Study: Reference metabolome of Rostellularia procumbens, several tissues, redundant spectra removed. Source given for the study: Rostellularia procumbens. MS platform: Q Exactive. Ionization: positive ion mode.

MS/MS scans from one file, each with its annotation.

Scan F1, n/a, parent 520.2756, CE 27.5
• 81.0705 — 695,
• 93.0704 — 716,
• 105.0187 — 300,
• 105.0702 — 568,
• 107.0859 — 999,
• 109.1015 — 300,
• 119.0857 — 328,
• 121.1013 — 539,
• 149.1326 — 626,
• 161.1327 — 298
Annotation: Peaks explained: 149.1326 C11H17+, 121.1013 C9H13+, 107.0859 C8H11+, 105.0702 C8H9+, 93.0704 C7H9+, 81.0705 C6H9+. Ion C24H42NO11+, likely [M+NH4]+ of C24H38O11; structure open.

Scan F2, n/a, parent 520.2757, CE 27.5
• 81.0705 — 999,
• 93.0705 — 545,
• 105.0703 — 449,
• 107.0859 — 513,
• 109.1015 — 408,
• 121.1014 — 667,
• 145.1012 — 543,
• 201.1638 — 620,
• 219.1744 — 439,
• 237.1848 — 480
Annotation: Ion C24H42NO11+, likely [M+NH4]+ of C24H38O11; structure open.

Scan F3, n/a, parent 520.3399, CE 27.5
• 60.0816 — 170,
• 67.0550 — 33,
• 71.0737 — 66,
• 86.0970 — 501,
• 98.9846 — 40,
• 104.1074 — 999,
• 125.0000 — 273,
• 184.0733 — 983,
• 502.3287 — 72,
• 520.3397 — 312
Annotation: Lipid: LPC 18:2 (C26H50NO7P, [M+H]+).

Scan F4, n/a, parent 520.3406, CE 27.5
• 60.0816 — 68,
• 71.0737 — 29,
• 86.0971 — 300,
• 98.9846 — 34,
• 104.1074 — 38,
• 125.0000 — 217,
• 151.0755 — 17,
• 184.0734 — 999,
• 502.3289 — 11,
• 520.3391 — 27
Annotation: LPC 18:2, C26H50NO7P, [M+H]+; lysophosphatidylcholine by its class-specific fragments.

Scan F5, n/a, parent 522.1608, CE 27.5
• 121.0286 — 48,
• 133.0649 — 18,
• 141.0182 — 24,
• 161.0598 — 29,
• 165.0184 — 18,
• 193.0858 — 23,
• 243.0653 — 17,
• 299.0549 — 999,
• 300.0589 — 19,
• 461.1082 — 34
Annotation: Best ion formula, uncertain: C24H28NO12+.

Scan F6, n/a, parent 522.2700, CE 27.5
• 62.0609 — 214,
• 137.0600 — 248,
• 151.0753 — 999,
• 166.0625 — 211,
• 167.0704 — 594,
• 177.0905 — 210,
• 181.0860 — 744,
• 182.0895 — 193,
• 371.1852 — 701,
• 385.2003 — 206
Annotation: Assigned ions: 181.0860 C10H13O3+, 151.0753 C9H11O2+. Composition C27H40NO9+; not identified further.

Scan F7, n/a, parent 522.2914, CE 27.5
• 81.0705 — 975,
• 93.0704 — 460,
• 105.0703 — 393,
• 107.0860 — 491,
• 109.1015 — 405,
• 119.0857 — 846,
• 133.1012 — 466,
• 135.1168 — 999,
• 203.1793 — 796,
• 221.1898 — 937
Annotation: Fragment formulas: 221.1898 C15H25O+, 203.1793 C15H23+, 135.1168 C10H15+, 119.0857 C9H11+, 107.0860 C8H11+, 81.0705 C6H9+. Ion C24H44NO11+, likely [M+NH4]+ of C24H40O11; structure open.

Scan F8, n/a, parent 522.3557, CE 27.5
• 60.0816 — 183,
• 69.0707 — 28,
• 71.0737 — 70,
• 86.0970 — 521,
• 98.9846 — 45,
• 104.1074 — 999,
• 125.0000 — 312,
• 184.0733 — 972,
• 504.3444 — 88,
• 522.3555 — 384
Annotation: Fragments: 184.0733 C5H15NO4P+, 104.1074 C5H14NO+, 86.0970 C5H12N+. Level 3: LPC 18:1 | C26H52NO7P | [M+H]+. Double-bond position and branching are not determined.

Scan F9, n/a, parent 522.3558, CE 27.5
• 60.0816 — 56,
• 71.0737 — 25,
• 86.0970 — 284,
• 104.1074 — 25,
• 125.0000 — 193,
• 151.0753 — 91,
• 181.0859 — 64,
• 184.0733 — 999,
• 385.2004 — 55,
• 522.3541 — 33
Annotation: Fragments are those of a lysophosphatidylcholine. Mass fits LPC 18:1, C26H52NO7P, as [M+H]+.

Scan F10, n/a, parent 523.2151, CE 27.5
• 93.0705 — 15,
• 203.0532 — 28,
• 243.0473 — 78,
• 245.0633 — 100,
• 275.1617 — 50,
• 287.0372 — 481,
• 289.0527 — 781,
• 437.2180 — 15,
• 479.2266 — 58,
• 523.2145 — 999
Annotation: Peaks explained: 289.0527 C9H14NaO9+, 287.0372 C9H12NaO9+, 245.0633 C8H14NaO7+. Ion C24H36NaO11+, likely [M+Na]+ of C24H36O11; structure open.

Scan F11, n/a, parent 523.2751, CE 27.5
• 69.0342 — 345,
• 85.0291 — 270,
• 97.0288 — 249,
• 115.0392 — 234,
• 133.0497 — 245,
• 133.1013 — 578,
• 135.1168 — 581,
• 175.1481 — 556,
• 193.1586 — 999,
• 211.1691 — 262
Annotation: Ion C24H43O12+, likely [M+H]+ of C24H42O12; structure open.

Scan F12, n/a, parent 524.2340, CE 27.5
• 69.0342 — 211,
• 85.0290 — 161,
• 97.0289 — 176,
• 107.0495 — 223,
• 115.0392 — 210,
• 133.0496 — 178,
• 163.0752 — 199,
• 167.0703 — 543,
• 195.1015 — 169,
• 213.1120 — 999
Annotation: Assigned ions: 213.1120 C11H17O4+, 167.0703 C9H11O3+, 163.0752 C10H11O2+, 115.0392 C5H7O3+, 107.0495 C7H7O+, 69.0342 C4H5O+. Ion C22H38NO13+, likely [M+NH4]+ of C22H34O13; structure open. Class: Organooxygen compounds.
Ranked candidates for C22H34O13 [M+NH4]+: COc1cc(CCCO)cc(OC)c1OC1OC(COC2OCC(O)C(O)C2O)C(O)C(O)C1O (in silico) 0.14; something else 0.86

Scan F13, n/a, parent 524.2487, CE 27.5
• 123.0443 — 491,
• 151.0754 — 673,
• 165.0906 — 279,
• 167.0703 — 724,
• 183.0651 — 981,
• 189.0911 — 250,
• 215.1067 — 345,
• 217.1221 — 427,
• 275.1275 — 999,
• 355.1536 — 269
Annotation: Ion C26H38NO10+, likely [M+NH4]+ of C26H34O10; structure open. Class: Dibenzylbutane lignans.
Ranked candidates for C26H34O10 [M+NH4]+: COc1ccc(CC(COC(C)=O)C(COC(C)=O)Cc2cc(OC)c(O)c(OC)c2O)cc1OC (in silico) 0.15; something else 0.85

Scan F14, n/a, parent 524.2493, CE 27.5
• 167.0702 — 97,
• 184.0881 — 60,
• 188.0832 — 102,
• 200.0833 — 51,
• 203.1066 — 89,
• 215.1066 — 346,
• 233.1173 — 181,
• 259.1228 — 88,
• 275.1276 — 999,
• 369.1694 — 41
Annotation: Assigned ions: 275.1276 C16H19O4+, 233.1173 C14H17O3+, 215.1066 C14H15O2+, 167.0702 C9H11O3+. Ion C26H38NO10+, likely [M+NH4]+ of C26H34O10; structure open.

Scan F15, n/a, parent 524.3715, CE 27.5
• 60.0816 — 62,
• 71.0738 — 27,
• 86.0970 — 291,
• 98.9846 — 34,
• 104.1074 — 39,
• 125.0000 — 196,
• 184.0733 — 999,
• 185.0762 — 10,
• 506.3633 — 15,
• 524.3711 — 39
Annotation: Fragments: 184.0733 C5H15NO4P+, 125.0000 C2H6O4P+, 86.0970 C5H12N+. Level 3: LPC 18:0 | C26H54NO7P | [M+H]+.

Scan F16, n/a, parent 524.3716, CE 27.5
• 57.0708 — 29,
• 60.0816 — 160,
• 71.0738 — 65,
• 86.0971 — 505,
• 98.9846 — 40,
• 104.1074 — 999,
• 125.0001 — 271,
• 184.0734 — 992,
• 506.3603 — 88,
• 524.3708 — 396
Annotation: Level 3: LPC 18:0 | C26H54NO7P | [M+H]+.

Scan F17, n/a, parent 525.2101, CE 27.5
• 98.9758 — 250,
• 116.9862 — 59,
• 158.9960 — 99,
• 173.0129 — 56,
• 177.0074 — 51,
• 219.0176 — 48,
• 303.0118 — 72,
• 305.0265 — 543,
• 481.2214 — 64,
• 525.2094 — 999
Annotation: Not annotated.

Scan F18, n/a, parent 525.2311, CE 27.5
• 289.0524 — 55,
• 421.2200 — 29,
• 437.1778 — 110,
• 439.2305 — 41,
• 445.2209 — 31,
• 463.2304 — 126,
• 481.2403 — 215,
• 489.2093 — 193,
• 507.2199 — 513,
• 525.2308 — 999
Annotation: Fragments: 507.2199 C24H36NaO10+, 481.2403 C23H38NaO9+, 463.2304 C23H36NaO8+, 439.2305 C21H36NaO8+, 437.1778 C20H30NaO9+, 289.0524 C9H14NaO9+. Ion C24H38NaO11+, likely [M+Na]+ of C24H38O11; structure open.

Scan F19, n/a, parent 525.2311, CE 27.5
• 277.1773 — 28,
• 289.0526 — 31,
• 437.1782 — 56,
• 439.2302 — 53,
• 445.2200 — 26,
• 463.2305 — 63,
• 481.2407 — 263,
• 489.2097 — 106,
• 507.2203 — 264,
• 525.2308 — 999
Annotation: Ion C24H38NaO11+, likely [M+Na]+ of C24H38O11; structure open.

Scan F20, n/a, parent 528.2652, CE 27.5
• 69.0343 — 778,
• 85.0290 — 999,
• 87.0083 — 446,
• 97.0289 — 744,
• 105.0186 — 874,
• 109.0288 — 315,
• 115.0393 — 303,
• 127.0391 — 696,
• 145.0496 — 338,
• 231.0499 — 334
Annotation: Fragments: 105.0186 C3H5O4+, 85.0290 C4H5O2+. Ion C22H42NO13+, likely [M+NH4]+ of C22H38O13; structure open.

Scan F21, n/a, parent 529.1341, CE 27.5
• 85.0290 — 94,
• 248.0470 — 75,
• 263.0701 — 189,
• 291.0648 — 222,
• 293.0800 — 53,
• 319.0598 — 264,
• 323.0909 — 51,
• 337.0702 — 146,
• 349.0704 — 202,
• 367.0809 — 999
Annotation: Ion C26H25O12+, likely [M+H]+ of C26H24O12; structure open.

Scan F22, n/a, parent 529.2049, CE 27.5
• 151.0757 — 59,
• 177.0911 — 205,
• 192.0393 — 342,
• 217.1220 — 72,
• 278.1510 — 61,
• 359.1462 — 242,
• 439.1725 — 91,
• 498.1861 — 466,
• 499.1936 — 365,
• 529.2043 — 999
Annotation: Main product ions: 499.1936 C25H32NaO9+, 439.1725 C23H28NaO7+, 359.1462 C18H24NaO6+, 177.0911 C11H13O2+. Ion C26H34NaO10+, likely [M+Na]+ of C26H34O10; structure open.

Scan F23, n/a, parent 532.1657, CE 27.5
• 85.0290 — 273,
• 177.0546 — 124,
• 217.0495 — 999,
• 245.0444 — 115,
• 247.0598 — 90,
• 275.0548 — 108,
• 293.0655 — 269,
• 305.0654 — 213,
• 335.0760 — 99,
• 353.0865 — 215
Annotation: Assigned ions: 217.0495 C12H9O4+, 85.0290 C4H5O2+. Ion C22H30NO14+, likely [M+NH4]+ of C22H26O14; structure open.

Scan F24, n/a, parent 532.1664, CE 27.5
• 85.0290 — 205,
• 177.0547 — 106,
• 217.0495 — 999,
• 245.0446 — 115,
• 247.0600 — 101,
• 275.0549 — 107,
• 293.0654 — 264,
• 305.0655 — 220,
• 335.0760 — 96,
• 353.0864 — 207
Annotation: Assigned ions: 353.0864 C16H17O9+, 305.0655 C15H13O7+, 293.0654 C14H13O7+, 245.0446 C13H9O5+, 217.0495 C12H9O4+, 85.0290 C4H5O2+. Ion C22H30NO14+, likely [M+NH4]+ of C22H26O14; structure open.

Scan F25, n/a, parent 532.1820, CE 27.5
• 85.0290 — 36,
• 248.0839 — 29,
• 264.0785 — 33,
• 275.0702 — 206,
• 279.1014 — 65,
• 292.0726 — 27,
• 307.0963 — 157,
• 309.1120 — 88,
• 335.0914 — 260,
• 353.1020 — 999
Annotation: Best ion formula, uncertain: C26H30NO11+.

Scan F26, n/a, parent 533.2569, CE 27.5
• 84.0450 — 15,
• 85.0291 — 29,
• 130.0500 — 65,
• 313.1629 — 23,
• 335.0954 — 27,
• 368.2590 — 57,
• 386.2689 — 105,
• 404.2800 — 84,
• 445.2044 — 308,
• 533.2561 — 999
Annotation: No annotation.

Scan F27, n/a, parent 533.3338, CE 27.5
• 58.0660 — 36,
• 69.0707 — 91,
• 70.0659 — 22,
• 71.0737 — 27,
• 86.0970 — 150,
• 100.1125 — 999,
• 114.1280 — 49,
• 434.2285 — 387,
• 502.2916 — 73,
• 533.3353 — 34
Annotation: Ion C28H45N4O6+, likely [M+H]+ of C28H44N4O6; structure open.
Ranked candidates for C28H44N4O6 [M+H]+: CCC(C)C(NC)C(=O)NC1C(=O)NC(CC(C)C)C(=O)NC(C(=O)O)Cc2ccc(cc2)OC1C(C)C (in silico) 0.06; CNC(CC(C)C)C(=O)NC1C(=O)NC(CC(C)C)C(=O)NC(C(=O)O)Cc2ccc(cc2)OC1C(C)C (in silico) 0.04; something else 0.90

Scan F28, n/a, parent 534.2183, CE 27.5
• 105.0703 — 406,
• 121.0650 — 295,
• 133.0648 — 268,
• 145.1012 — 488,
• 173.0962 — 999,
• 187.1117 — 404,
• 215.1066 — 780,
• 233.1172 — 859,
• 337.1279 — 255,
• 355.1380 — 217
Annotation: Ion C23H36NO13+, likely [M+NH4]+ of C23H32O13; structure open.

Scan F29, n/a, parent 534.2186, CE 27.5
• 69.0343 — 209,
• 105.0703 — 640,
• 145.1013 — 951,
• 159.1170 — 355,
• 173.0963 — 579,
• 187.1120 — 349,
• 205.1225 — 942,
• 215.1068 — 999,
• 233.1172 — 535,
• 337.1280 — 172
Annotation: Ion C23H36NO13+, likely [M+NH4]+ of C23H32O13; structure open.

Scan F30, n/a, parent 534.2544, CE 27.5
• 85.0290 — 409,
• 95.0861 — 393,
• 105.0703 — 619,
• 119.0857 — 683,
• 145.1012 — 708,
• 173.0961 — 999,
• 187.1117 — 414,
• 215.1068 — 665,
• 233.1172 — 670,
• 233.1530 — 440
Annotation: Ion C24H40NO12+, likely [M+NH4]+ of C24H36O12; structure open.

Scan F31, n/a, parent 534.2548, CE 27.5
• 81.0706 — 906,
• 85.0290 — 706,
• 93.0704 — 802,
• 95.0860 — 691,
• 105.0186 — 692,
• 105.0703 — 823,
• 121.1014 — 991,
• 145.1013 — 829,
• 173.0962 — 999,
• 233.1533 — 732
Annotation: Peaks explained: 173.0962 C12H13O+, 145.1013 C11H13+, 121.1014 C9H13+, 105.0703 C8H9+, 93.0704 C7H9+, 81.0706 C6H9+. Ion C24H40NO12+, likely [M+NH4]+ of C24H36O12; structure open.

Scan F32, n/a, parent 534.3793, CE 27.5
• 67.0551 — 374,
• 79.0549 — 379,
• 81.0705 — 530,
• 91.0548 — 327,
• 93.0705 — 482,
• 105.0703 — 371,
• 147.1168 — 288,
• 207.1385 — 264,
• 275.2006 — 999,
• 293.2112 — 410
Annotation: Fragment formulas: 293.2112 C18H29O3+, 275.2006 C18H27O2+, 93.0705 C7H9+, 81.0705 C6H9+. Ion C31H52NO6+, likely [M+NH4]+ of C31H48O6; structure open.

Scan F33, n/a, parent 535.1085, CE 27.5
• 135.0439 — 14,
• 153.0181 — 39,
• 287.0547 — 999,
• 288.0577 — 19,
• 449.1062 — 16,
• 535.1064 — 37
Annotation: Composition C24H23O14+; not identified further. Class: Flavonoids.

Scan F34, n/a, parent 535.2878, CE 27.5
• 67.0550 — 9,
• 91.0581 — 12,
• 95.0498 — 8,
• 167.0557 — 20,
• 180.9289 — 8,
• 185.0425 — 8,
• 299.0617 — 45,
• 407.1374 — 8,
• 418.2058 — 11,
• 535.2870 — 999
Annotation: No annotation.

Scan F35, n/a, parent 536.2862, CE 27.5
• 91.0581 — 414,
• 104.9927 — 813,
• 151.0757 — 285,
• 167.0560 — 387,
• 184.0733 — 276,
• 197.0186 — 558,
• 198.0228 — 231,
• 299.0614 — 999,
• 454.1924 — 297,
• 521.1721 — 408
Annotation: Unknown.

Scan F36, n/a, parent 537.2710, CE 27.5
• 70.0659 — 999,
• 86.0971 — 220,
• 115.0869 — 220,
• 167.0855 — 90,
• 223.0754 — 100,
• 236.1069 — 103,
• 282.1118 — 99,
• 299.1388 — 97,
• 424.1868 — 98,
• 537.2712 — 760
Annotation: Fragment formulas: 236.1069 C16H14NO+, 115.0869 C5H11N2O+, 86.0971 C5H12N+, 70.0659 C4H8N+. Ion C29H37N4O6+, likely [M+H]+ of C29H36N4O6; structure open.

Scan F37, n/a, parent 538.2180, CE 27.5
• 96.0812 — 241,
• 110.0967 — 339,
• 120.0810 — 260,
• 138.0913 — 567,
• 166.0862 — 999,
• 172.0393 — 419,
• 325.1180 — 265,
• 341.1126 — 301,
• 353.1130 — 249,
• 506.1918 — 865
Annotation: Ion C28H32N3O8+, likely [M+H]+ of C28H31N3O8; structure open.

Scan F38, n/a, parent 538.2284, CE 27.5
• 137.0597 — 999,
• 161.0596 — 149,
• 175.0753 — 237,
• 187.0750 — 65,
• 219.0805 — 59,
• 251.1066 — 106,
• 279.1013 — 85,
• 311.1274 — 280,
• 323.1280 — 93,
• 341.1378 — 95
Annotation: Composition C26H36NO11+; not identified further. Class: 2-arylbenzofuran flavonoids.
